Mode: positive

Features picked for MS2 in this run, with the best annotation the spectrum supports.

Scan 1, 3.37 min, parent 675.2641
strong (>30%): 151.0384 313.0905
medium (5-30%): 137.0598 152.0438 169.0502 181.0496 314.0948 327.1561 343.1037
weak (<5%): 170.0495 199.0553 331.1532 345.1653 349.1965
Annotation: The ion is C34H43O14+. Likely class: Lignan glycosides. Estimated probability 0.99.

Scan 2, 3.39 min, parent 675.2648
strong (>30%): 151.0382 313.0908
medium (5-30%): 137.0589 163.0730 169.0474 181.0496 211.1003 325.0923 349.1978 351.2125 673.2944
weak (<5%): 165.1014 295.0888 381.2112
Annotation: The ion is C34H43O14+. Likely class: Lignan glycosides. Estimated probability 0.92.
Chance of each structure for C34H42O14 [M+H]+: 0.19 COc1cc(CC(CO)C(CO)Cc2ccc(OC3OC(COC(=O)c4ccc(O)c(OC)c4)C(O)C(O)C3O)c(OC)c2)ccc1O; 0.81 other

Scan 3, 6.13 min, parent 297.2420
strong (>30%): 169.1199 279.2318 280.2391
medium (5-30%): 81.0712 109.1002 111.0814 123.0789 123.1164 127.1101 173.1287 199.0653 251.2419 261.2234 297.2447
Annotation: The ion is C18H33O3+. Estimated probability 0.99.

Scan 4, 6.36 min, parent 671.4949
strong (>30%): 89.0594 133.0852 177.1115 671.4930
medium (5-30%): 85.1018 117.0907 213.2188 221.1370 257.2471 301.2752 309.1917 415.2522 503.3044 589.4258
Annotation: Likely formula C34H70O12 ([M+H]+, ion C34H71O12+). Likely class: Organooxygen compounds. Estimated probability 0.96.
Chance of each structure for C34H70O12 [M+H]+: 0.45 CCCCCCCCCCCCOCCOCCOCCOCCOCCOCCOCCOCCOCCOCCOCCO; 0.55 other

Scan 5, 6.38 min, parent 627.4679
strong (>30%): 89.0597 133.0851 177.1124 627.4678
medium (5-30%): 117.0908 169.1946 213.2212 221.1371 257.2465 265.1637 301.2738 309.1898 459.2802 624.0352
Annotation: Likely formula C32H66O11 ([M+H]+, ion C32H67O11+). Likely class: Organooxygen compounds. Estimated probability 0.98.
Chance of each structure for C32H66O11 [M+H]+: 0.46 CCCCCCCCCCCCOCCOCCOCCOCCOCCOCCOCCOCCOCCOCCO; 0.54 other
